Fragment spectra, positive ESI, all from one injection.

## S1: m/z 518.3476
pk 518.349 999 <precursor>;
pk 500.337 273 <C30H46NO5+ loss of H2O>;
pk 483.256 129;
pk 482.329 69;
pk 219.138 164 <C14H19O2+>;
pk 177.091 77 <C11H13O2+>;
pk 165.091 71 <C10H13O2+>;
pk 163.075 72 <C10H11O2+>;
pk 145.101 91 <C11H13+>;
pk 135.081 105 <C9H11O+>;
pk 109.065 86 <C7H9O+>;
pk 107.086 82 <C8H11+>;
pk 97.065 72 <C6H9O+>;
pk 83.049 75 <C5H7O+>
Call: Composition C30H48NO6+; not identified further. (p = 0.93). Observed at 8.2 min.

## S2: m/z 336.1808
pk 336.183 60 <precursor>;
pk 319.154 961 <C18H23O5+ loss of NH3>;
pk 301.144 999 <C18H21O4+ loss of H2O + NH3>;
pk 283.133 172 <C18H19O3+ loss of 2 H2O + NH3>;
pk 273.149 106 <C17H21O3+ loss of CH5NO2>;
pk 259.133 183;
pk 259.097 100;
pk 257.154 58 <C17H21O2+ loss of CH5NO3>;
pk 255.138 397 <C17H19O2+ loss of CH7NO3>;
pk 241.123 279 <C16H17O2+ loss of C2H9NO3>;
pk 239.143 68 <C17H19O+ loss of CH7NO4>;
pk 227.143 53 <C16H19O+>;
pk 213.128 114;
pk 199.112 91 <C14H15O+>
Call: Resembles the [M+NH4]+ spectrum of 11a-Hydroxy-4,4,9-trimethyl-9-vinyl-1,2,3,4,9,10,11,11a-octahydrodibenzo[c,e]oxepine-5,7-dione (C=CC1(C)C=C2C(=O)OC(=O)C3=C(CCCC3(C)C)C2(O)CC1, m/z 334.2013); the precursor differs by +O -CH2. So [M+NH4]+ of C18H22O5. Treat the relationship as a lead only. Observed at 6.9 min.

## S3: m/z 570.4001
pk 570.401 999 <precursor>;
pk 552.389 239 <C31H54NO7+ loss of H2O>;
pk 201.094 195;
pk 179.106 218 <C11H15O2+>;
pk 165.091 198 <C10H13O2+>;
pk 161.096 237 <C11H13O+>;
pk 151.076 186 <C9H11O2+>;
pk 139.075 190 <C8H11O2+>;
pk 135.080 218 <C9H11O+>;
pk 121.101 204 <C9H13+>;
pk 109.065 361 <C7H9O+>;
pk 107.086 222 <C8H11+>;
pk 99.044 197 <C5H7O2+>;
pk 95.049 380 <C6H7O+>
Call: Ion formula probably C31H56NO8+. (p = 0.76). Observed at 7.5 min.

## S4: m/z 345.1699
pk 345.169 999 <precursor>;
pk 327.197 116;
pk 327.159 437 <C20H23O4+ loss of H2O>;
pk 299.165 110 <C19H23O3+ loss of CH2O2>;
pk 289.108 172 <C16H17O5+ loss of C4H8>;
pk 285.149 175 <C18H21O3+ loss of C2H4O2>;
pk 281.154 109 <C19H21O2+ loss of CH2O2 + H2O>;
pk 267.138 110 <C18H19O2+ loss of C2H6O3>;
pk 229.122 131 <C15H17O2+>;
pk 191.070 109 <C11H11O3+>;
pk 159.117 112 <C12H15+>;
pk 157.101 116 <C12H13+>;
pk 101.042 179;
pk 81.070 132 <C6H9+>
Call: Composition C20H25O5+; not identified further. (p = 0.99). Observed at 7.9 min.

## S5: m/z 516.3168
pk 481.275 107;
pk 467.267 127;
pk 463.273 201;
pk 449.254 429 <C25H37O7+ loss of CH9NO2>;
pk 431.244 949 <C25H35O6+ loss of CH11NO3>;
pk 413.233 999 <C25H33O5+>;
pk 395.222 369;
pk 389.231 139;
pk 385.237 270 <C24H33O4+>;
pk 371.222 119 <C23H31O4+>;
pk 367.228 169;
pk 135.081 139 <C9H11O+>;
pk 123.081 104 <C8H11O+>;
pk 107.086 109 <C8H11+>
Call: Likely formula C26H42O9 ([M+NH4]+, ion C26H46NO9+). (p = 0.98). Observed at 8.5 min.

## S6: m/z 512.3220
pk 512.323 999 <precursor>;
pk 236.149 64 <C10H22NO5+>;
pk 184.074 41;
pk 163.015 31;
pk 145.050 297 <C6H9O4+>;
pk 144.102 37 <C7H14NO2+>;
pk 137.060 106 <C8H9O2+>;
pk 127.039 749 <C6H7O3+>;
pk 111.044 32 <C6H7O2+>;
pk 109.065 34 <C7H9O+>;
pk 100.112 36 <C6H14N+>;
pk 95.085 33 <C7H11+>;
pk 95.049 31 <C6H7O+>;
pk 87.008 50 <C3H3O3+>
Call: Composition C27H46NO8+; not identified further. (p = 0.99). Observed at 8.0 min.

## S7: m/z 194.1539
pk 194.154 220 <precursor>;
pk 166.159 999 <C11H20N+ loss of CO>;
pk 149.133 161 <C11H17+ loss of CH3NO>;
pk 135.044 361;
pk 124.113 147 <C8H14N+ loss of C4H6O>;
pk 121.101 193 <C9H13+ loss of C3H7NO>;
pk 110.097 301 <C7H12N+ loss of C5H8O>;
pk 107.086 362 <C8H11+ loss of C4H9NO>;
pk 96.081 367 <C6H10N+ loss of C6H10O>;
pk 95.086 143 <C7H11+ loss of C5H9NO>;
pk 93.070 435 <C7H9+>;
pk 84.081 145 <C5H10N+>;
pk 81.070 474 <C6H9+>;
pk 79.054 222 <C6H7+>
Call: Composition C12H20NO+; not identified further. (p = 1.00). Observed at 8.1 min.

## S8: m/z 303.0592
pk 303.059 59 <precursor>;
pk 285.049 999 <C13H18BrO2+ loss of H2O>;
pk 267.038 52 <C13H16BrO+ loss of 2 H2O>;
pk 228.986 298 <C9H10BrO2+ loss of C4H10O>;
pk 202.970 103 <C7H8BrO2+>;
pk 188.120 71;
pk 187.112 60 <C13H15O+>;
pk 162.939 899 <C4H4BrO2+>;
pk 123.117 488 <C9H15+>;
pk 121.101 77 <C9H13+>;
pk 109.101 649 <C8H13+>;
pk 107.086 88 <C8H11+>;
pk 95.086 63 <C7H11+>;
pk 81.070 56 <C6H9+>
Call: Likely formula C13H19BrO3 ([M+H]+, ion C13H20BrO3+). (p = 0.94). Observed at 6.6 min.

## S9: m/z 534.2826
pk 516.275 70;
pk 222.150 60 <C13H20NO2+>;
pk 184.073 967 <C5H15NO4P+>;
pk 161.096 43 <C11H13O+>;
pk 147.081 39;
pk 137.060 63 <C8H9O2+>;
pk 125.000 67 <C2H6O4P+>;
pk 109.065 60 <C7H9O+>;
pk 107.086 55 <C8H11+>;
pk 104.107 999 <C5H14NO+>;
pk 95.049 47 <C6H7O+>;
pk 86.097 186 <C5H12N+>;
pk 81.070 61 <C6H9+>;
pk 81.034 44 <C5H5O+>
Call: Level 4: C25H44NO9P | [M+H]+. Observed at 7.8 min.

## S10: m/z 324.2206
pk 324.217 155;
pk 307.190 145;
pk 307.154 71;
pk 306.210 999 <C15H32NO3S+ loss of H2O>;
pk 289.180 108;
pk 271.169 49;
pk 261.185 53;
pk 247.169 61;
pk 224.238 104 <C15H30N+ loss of H4O4S>;
pk 124.006 635 <C2H6NO3S+>;
pk 109.101 112 <C8H13+>;
pk 105.996 69 <C2H4NO2S+>;
pk 95.086 153 <C7H11+>;
pk 81.070 122 <C6H9+>
Call: Likely formula C15H33NO4S ([M+H]+, ion C15H34NO4S+). Likely class: Organic sulfonic acids and derivatives. (p = 0.96). Observed at 8.7 min.
Chance of each structure for C15H33NO4S [M+H]+: 13% CCCCCCCCCCCCC(O)C(N)CS(=O)(=O)O (in silico); 3% CC(C)CCCCCCCCCC(O)C(N)CS(=O)(=O)O (in silico); 84% other

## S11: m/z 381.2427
pk 381.243 999 <precursor>;
pk 173.096 239 <C12H13O+>;
pk 165.091 82 <C10H13O2+>;
pk 161.096 115 <C11H13O+>;
pk 157.101 77 <C12H13+>;
pk 151.076 118 <C9H11O2+>;
pk 147.080 89 <C10H11O+>;
pk 145.101 104 <C11H13+>;
pk 133.101 88 <C10H13+>;
pk 131.086 78 <C10H11+>;
pk 119.086 81 <C9H11+>;
pk 105.070 83 <C8H9+>;
pk 95.049 150 <C6H7O+>;
pk 81.070 70 <C6H9+>
Call: Composition C25H33O3+; not identified further. (p = 0.96). Observed at 7.6 min.

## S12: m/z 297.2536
pk 297.254 137 <precursor>;
pk 251.180 45;
pk 247.133 21;
pk 237.167 25;
pk 209.133 28;
pk 195.118 22;
pk 183.117 21;
pk 168.102 999 <C9H14NO2+>;
pk 167.119 22;
pk 159.117 29;
pk 145.101 26;
pk 133.101 29;
pk 126.091 583 <C7H12NO+>;
pk 119.086 65 <C9H11+>
Call: Likely formula C17H32N2O2 ([M+H]+, ion C17H33N2O2+). (p = 0.92). Observed at 9.0 min.

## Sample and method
Source given for the study: Ocean Environmental Samples
Acquired on: Q Exactive
Method: Q Exactive LC-MS
Title: 220420 PlumesBlooms EnvMetabOrbi
Repository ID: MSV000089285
